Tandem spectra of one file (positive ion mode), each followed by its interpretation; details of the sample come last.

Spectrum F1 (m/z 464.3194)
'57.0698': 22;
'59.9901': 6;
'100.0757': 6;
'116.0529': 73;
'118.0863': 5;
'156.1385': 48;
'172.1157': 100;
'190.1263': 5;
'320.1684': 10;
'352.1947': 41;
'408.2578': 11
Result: C27H46NO3S+; most likely C27H45NO3S as [M+H]+. No structure assigned. Estimated probability 0.76. Retention time: 21.8 min.
Annotated peaks: 408.2578 C23H38NO3S+; 352.1947 C19H30NO3S+; 320.1684 C18H26NO2S+; 190.1263 C9H20NOS+; 172.1157 C9H18NS+; 156.1385 C9H18NO+; 118.0863 C5H12NO2+; 116.0529 C5H10NS+; 100.0757 C5H10NO+; 59.9901 CH2NS+; 57.0698 C4H9+

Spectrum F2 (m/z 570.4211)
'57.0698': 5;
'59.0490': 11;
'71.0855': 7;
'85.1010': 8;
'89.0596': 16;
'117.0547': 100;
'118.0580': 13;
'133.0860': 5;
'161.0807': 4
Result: C28H60NO10+; most likely C28H56O10 as [M+NH4]+. No structure assigned. Estimated probability 0.99. Retention time: 20.0 min.
Annotated peaks: 161.0807 C7H13O4+; 133.0860 C6H13O3+; 117.0547 C5H9O3+; 89.0596 C4H9O2+; 85.1010 C6H13+; 71.0855 C5H11+; 59.0490 C3H7O+; 57.0698 C4H9+
Ranked candidates for C28H56O10 [M+NH4]+: CCCCCCCCCCCOCCOCCOCCOCCOCCOCCOCCOCC(=O)OC (in silico) 0.19; CCCCCCCCCCOCCOCCOCCOCCOCCOCCOCCOCCC(=O)OC 0.06; not listed 0.75

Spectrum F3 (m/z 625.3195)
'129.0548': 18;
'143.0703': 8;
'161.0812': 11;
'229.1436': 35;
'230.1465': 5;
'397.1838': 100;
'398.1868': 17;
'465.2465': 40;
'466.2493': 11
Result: C30H50NaO12+; most likely C30H50O12 as [M+Na]+. No structure assigned. Estimated probability 0.97. Retention time: 19.4 min.
Annotated peaks: 465.2465 C23H38NaO8+; 397.1838 C18H30NaO8+; 229.1436 C12H21O4+; 161.0812 C7H13O4+; 143.0703 C7H11O3+; 129.0548 C6H9O3+

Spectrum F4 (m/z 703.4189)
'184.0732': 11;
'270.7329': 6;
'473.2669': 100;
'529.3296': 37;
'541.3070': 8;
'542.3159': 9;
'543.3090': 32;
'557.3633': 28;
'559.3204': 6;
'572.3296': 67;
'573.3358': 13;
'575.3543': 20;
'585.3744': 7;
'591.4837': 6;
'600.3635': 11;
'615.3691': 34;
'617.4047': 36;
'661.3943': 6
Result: Unassigned. Retention time: 21.6 min.

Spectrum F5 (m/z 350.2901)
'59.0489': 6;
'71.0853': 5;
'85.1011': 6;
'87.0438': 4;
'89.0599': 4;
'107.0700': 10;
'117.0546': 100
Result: C18H40NO5+ fits the precursor and fragments; [M+NH4]+ of C18H36O5. Structure not assigned. Retention time: 20.4 min.
Annotated peaks: 117.0546 C5H9O3+; 107.0700 C4H11O3+; 87.0438 C4H7O2+; 85.1011 C6H13+; 71.0853 C5H11+; 59.0489 C3H7O+

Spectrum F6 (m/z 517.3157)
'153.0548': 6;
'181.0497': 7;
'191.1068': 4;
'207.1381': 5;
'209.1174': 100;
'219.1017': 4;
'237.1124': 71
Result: Composition C30H45O7+; not identified further. Estimated probability 0.99. Retention time: 20.9 min.
Annotated peaks: 237.1124 C13H17O4+; 219.1017 C13H15O3+; 209.1174 C12H17O3+; 207.1381 C13H19O2+; 191.1068 C12H15O2+; 181.0497 C9H9O4+; 153.0548 C8H9O3+

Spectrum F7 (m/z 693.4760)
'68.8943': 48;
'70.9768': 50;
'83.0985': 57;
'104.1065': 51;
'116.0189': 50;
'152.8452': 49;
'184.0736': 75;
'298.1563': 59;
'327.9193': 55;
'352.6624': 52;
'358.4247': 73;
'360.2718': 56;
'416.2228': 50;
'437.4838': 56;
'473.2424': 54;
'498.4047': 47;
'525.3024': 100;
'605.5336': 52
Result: Unassigned. Retention time: 19.0 min.

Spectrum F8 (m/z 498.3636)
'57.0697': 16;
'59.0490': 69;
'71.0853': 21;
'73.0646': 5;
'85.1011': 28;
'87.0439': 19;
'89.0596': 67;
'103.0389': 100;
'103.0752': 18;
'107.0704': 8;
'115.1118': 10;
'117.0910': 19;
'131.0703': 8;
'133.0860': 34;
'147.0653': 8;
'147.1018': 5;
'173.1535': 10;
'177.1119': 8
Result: C24H52NO9+; most likely C24H48O9 as [M+NH4]+. No structure assigned. Estimated probability 0.98. Retention time: 18.6 min.
Annotated peaks: 177.1119 C8H17O4+; 173.1535 C10H21O2+; 147.1018 C7H15O3+; 147.0653 C6H11O4+; 133.0860 C6H13O3+; 131.0703 C6H11O3+; 117.0910 C6H13O2+; 115.1118 C7H15O+; 107.0704 C4H11O3+; 103.0752 C5H11O2+; 103.0389 C4H7O3+; 89.0596 C4H9O2+; 87.0439 C4H7O2+; 85.1011 C6H13+; 73.0646 C4H9O+; 71.0853 C5H11+; 59.0490 C3H7O+; 57.0697 C4H9+
Ranked candidates for C24H48O9 [M+NH4]+: CCCCCCCCCCOCCOCCOCCOCCOCCOCCOCC(=O)O 0.58; not listed 0.42

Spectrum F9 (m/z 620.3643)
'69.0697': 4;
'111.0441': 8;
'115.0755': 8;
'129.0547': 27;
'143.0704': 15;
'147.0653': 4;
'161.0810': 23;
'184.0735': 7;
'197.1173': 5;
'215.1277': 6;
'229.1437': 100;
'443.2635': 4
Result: C30H54NO12+; most likely C30H50O12 as [M+NH4]+. No structure assigned. Estimated probability 0.97. Retention time: 19.4 min.
Annotated peaks: 443.2635 C23H39O8+; 229.1437 C12H21O4+; 215.1277 C11H19O4+; 197.1173 C11H17O3+; 161.0810 C7H13O4+; 147.0653 C6H11O4+; 143.0704 C7H11O3+; 129.0547 C6H9O3+; 115.0755 C6H11O2+; 111.0441 C6H7O2+; 69.0697 C5H9+

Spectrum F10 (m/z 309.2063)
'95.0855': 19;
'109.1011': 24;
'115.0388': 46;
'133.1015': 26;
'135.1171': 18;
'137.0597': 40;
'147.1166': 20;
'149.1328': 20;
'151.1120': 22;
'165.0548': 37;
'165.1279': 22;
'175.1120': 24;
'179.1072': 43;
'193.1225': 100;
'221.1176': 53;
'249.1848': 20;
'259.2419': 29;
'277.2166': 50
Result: Composition C18H29O4+; not identified further. Estimated probability 0.96. Retention time: 19.3 min.
Annotated peaks: 249.1848 C16H25O2+; 221.1176 C13H17O3+; 193.1225 C12H17O2+; 179.1072 C11H15O2+; 175.1120 C12H15O+; 165.1279 C11H17O+; 165.0548 C9H9O3+; 151.1120 C10H15O+; 149.1328 C11H17+; 147.1166 C11H15+; 137.0597 C8H9O2+; 135.1171 C10H15+; 133.1015 C10H13+; 115.0388 C5H7O3+; 109.1011 C8H13+; 95.0855 C7H11+

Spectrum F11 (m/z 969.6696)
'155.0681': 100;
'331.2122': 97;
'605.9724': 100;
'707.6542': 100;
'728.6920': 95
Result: No annotation. Retention time: 19.7 min.

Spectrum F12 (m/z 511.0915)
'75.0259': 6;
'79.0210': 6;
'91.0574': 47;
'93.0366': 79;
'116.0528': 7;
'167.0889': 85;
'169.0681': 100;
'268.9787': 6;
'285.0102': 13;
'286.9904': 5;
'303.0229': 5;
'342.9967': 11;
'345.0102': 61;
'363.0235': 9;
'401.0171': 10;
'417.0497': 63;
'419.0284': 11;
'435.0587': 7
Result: Not annotated. Retention time: 21.7 min.

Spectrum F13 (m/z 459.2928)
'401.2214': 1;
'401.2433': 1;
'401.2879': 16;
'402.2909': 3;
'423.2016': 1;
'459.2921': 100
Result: C22H44NaO8+; most likely C22H44O8 as [M+Na]+. No structure assigned. Estimated probability 0.99. Retention time: 18.6 min.
Annotated peaks: 459.2921 C22H44NaO8+ precursor; 401.2879 C20H42NaO6+
Ranked candidates for C22H44O8 [M+Na]+: CCCCCCCCCCOCCOCCOCCOCCOCCOCC(=O)O 0.48; not listed 0.52

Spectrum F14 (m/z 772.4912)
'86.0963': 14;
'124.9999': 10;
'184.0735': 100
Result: Lipid: PC 36:9 (C44H70NO8P, [M+H]+). Only the total of carbons and double bonds is known. Retention time: 21.1 min.
Annotated peaks: 184.0735 C5H15NO4P+; 124.9999 C2H6O4P+; 86.0963 C5H12N+

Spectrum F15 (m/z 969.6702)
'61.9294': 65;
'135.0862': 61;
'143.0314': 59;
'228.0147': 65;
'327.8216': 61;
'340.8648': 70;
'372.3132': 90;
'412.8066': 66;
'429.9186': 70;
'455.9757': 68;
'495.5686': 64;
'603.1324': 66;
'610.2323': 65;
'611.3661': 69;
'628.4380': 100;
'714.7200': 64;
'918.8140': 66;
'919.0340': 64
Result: No annotation. Retention time: 19.8 min.

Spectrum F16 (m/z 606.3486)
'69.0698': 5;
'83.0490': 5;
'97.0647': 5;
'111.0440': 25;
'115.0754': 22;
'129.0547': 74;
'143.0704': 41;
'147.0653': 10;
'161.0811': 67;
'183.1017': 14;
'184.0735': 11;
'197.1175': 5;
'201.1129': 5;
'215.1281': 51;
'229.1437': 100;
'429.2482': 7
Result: C29H52NO12+; most likely C29H48O12 as [M+NH4]+. No structure assigned. Estimated probability 0.98. Retention time: 19.0 min.
Annotated peaks: 429.2482 C22H37O8+; 229.1437 C12H21O4+; 215.1281 C11H19O4+; 201.1129 C10H17O4+; 197.1175 C11H17O3+; 184.0735 C9H12O4+•; 183.1017 C10H15O3+; 161.0811 C7H13O4+; 147.0653 C6H11O4+; 143.0704 C7H11O3+; 129.0547 C6H9O3+; 115.0754 C6H11O2+; 111.0440 C6H7O2+; 97.0647 C6H9O+; 83.0490 C5H7O+; 69.0698 C5H9+

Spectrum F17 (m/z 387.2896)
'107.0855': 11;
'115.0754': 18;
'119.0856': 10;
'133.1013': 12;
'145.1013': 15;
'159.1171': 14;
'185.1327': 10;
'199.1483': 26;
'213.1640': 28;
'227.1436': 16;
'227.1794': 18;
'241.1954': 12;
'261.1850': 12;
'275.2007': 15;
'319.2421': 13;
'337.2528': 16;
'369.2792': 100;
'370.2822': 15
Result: Composition C25H39O3+; not identified further. Likely class: Steroids and steroid derivatives. Estimated probability 1.00. Retention time: 18.7 min.
Annotated peaks: 369.2792 C25H37O2+; 337.2528 C24H33O+; 319.2421 C24H31+; 275.2007 C18H27O2+; 261.1850 C17H25O2+; 241.1954 C18H25+; 227.1794 C17H23+; 227.1436 C16H19O+; 213.1640 C16H21+; 199.1483 C15H19+; 185.1327 C14H17+; 159.1171 C12H15+; 145.1013 C11H13+; 133.1013 C10H13+; 119.0856 C9H11+; 115.0754 C6H11O2+; 107.0855 C8H11+

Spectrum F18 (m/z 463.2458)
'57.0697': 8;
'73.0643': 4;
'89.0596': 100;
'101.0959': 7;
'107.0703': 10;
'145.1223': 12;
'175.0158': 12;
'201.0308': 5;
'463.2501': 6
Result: Composition C22H40O8P+; not identified further. Estimated probability 0.91. Retention time: 18.7 min.
Annotated peaks: 463.2501 C22H40O8P+ precursor; 201.0308 C8H10O4P+; 175.0158 C6H8O4P+; 145.1223 C8H17O2+; 107.0703 C4H11O3+; 101.0959 C6H13O+; 89.0596 C4H9O2+; 73.0643 C4H9O+; 57.0697 C4H9+

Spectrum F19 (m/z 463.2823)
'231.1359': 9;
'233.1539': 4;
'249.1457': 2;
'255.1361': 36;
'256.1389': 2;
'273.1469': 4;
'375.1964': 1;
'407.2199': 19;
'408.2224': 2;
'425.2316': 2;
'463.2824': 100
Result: C28H40NaO4+; most likely C28H40O4 as [M+Na]+. No structure assigned. Likely class: Prenol lipids. Estimated probability 0.98. Retention time: 21.6 min.
Annotated peaks: 463.2824 C28H40NaO4+ precursor; 407.2199 C24H32NaO4+; 273.1469 C15H22NaO3+; 255.1361 C15H20NaO2+; 249.1457 C13H22NaO3+; 233.1539 C15H21O2+; 231.1359 C13H20NaO2+
Ranked candidates for C28H40O4 [M+Na]+: CCCCCC=CC(C)=CC=CC(=O)OC1CCC2C(O)c3occ(C)c3CC2(C)C1C 0.06; CCCCCC=CC(C)=CC=CC(=O)OC1CCC2C(=O)C(=O)C(=C(C)C)CC2(C)C1C (in silico) 0.06; not listed 0.88

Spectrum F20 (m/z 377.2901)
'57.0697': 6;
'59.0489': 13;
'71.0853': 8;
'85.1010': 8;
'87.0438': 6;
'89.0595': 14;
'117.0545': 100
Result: C20H41O6+; most likely C20H40O6 as [M+H]+. No structure assigned. Estimated probability 0.99. Retention time: 20.3 min.
Annotated peaks: 117.0545 C5H9O3+; 89.0595 C4H9O2+; 87.0438 C4H7O2+; 85.1010 C6H13+; 71.0853 C5H11+; 59.0489 C3H7O+; 57.0697 C4H9+
Ranked candidates for C20H40O6 [M+H]+: CCCCCCCCCCCOCCOCCOCCOCC(=O)OC (in silico) 0.15; not listed 0.85

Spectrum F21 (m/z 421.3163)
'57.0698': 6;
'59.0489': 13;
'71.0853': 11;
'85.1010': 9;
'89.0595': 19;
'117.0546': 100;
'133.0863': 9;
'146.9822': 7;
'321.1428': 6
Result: C22H45O7+; most likely C22H44O7 as [M+H]+. No structure assigned. Estimated probability 0.86. Retention time: 20.2 min.
Annotated peaks: 133.0863 C6H13O3+; 117.0546 C5H9O3+; 89.0595 C4H9O2+; 85.1010 C6H13+; 71.0853 C5H11+; 59.0489 C3H7O+; 57.0698 C4H9+
Ranked candidates for C22H44O7 [M+H]+: CCCCCCCCCCCOCCOCCOCCOCCOCC(=O)OC (in silico) 0.10; not listed 0.90

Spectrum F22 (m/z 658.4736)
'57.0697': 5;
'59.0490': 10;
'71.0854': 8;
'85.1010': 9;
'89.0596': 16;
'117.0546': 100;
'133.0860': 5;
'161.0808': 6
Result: C32H68NO12+; most likely C32H64O12 as [M+NH4]+. No structure assigned. Likely class: Carboxylic acids and derivatives. Estimated probability 0.99. Retention time: 19.9 min.
Annotated peaks: 161.0808 C7H13O4+; 133.0860 C6H13O3+; 117.0546 C5H9O3+; 89.0596 C4H9O2+; 85.1010 C6H13+; 71.0854 C5H11+; 59.0490 C3H7O+; 57.0697 C4H9+
Ranked candidates for C32H64O12 [M+NH4]+: CCCCCCCCCCCOCCOCCOCCOCCOCCOCCOCCOCCOCCOCC(=O)OC (in silico) 0.21; not listed 0.79

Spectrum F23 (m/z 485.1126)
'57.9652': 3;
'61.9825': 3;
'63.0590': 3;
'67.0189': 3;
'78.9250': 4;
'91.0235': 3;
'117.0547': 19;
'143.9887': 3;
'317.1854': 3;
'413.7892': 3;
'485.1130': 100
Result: No confident match or formula. Retention time: 20.3 min.

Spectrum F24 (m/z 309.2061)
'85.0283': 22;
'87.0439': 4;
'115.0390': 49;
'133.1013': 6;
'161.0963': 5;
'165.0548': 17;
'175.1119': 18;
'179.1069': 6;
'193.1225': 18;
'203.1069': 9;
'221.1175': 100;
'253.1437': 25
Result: Composition C18H29O4+; not identified further. Estimated probability 0.97. Retention time: 18.5 min.
Annotated peaks: 253.1437 C14H21O4+; 221.1175 C13H17O3+; 193.1225 C12H17O2+; 179.1069 C11H15O2+; 175.1119 C12H15O+; 165.0548 C9H9O3+; 161.0963 C11H13O+; 133.1013 C10H13+; 115.0390 C5H7O3+; 87.0439 C4H7O2+; 85.0283 C4H5O2+

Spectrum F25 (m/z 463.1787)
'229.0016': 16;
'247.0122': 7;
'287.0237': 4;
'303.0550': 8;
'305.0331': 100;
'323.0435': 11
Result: No annotation. Retention time: 19.9 min.

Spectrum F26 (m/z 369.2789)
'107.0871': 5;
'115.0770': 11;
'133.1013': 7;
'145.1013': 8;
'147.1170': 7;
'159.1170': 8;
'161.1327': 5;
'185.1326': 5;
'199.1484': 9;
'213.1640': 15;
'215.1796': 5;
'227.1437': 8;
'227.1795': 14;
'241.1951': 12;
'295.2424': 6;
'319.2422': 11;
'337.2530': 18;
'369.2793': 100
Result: Composition C25H37O2+; not identified further. Estimated probability 1.00. Retention time: 18.7 min.
Annotated peaks: 369.2793 C25H37O2+ precursor; 337.2530 C24H33O+; 319.2422 C24H31+; 295.2424 C22H31+; 241.1951 C18H25+; 227.1795 C17H23+; 227.1437 C16H19O+; 215.1796 C16H23+; 213.1640 C16H21+; 199.1484 C15H19+; 185.1326 C14H17+; 161.1327 C12H17+; 159.1170 C12H15+; 147.1170 C11H15+; 145.1013 C11H13+; 133.1013 C10H13+

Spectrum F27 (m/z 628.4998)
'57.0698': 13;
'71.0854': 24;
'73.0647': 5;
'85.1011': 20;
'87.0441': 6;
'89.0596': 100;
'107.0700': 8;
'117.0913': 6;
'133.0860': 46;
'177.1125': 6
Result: Level 3: related to the [M+NH4]+ ion of Polidocanol, CCCCCCCCCCCCOCCOCCOCCOCCOCCOCCOCCOCCOCCO, with +C2H4 (+28.0313 Da). So [M+NH4]+ of C32H66O10. The scaffold is a hypothesis. Retention time: 20.8 min.
Annotated peaks: 177.1125 C8H17O4+; 133.0860 C6H13O3+; 117.0913 C6H13O2+; 107.0700 C4H11O3+; 89.0596 C4H9O2+; 87.0441 C4H7O2+; 85.1011 C6H13+; 73.0647 C4H9O+; 71.0854 C5H11+; 57.0698 C4H9+

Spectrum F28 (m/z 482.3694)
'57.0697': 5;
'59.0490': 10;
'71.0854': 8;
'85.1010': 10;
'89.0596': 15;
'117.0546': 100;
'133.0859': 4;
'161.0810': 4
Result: C24H52NO8+; most likely C24H48O8 as [M+NH4]+. No structure assigned. Estimated probability 0.93. Retention time: 20.1 min.
Annotated peaks: 161.0810 C7H13O4+; 133.0859 C6H13O3+; 117.0546 C5H9O3+; 89.0596 C4H9O2+; 85.1010 C6H13+; 71.0854 C5H11+; 59.0490 C3H7O+; 57.0697 C4H9+
Ranked candidates for C24H48O8 [M+NH4]+: CCCCCCCCCCCOCCOCCOCCOCCOCCOCC(=O)OC (in silico) 0.17; not listed 0.83

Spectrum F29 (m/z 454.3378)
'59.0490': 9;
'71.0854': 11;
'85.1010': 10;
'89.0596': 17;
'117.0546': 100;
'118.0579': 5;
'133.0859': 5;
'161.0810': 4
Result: C22H48NO8+; most likely C22H44O8 as [M+NH4]+. No structure assigned. Likely class: Carboxylic acids and derivatives. Estimated probability 0.96. Retention time: 18.9 min.
Annotated peaks: 161.0810 C7H13O4+; 133.0859 C6H13O3+; 117.0546 C5H9O3+; 89.0596 C4H9O2+; 85.1010 C6H13+; 71.0854 C5H11+; 59.0490 C3H7O+
Ranked candidates for C22H44O8 [M+NH4]+: CCCCCCCCCOCCOCCOCCOCCOCCOCC(=O)OC (in silico) 0.22; not listed 0.78

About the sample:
Source given for the study: environmental samples
Instrument: Q Exactive
Preparation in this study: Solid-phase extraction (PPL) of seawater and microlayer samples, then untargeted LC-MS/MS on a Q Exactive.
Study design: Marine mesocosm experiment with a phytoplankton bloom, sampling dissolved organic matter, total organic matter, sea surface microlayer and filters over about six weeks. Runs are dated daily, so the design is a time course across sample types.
Material: total organic matter
Extract: solid-phase extraction (PPL)
Setting: seaspray mesocosm
Project: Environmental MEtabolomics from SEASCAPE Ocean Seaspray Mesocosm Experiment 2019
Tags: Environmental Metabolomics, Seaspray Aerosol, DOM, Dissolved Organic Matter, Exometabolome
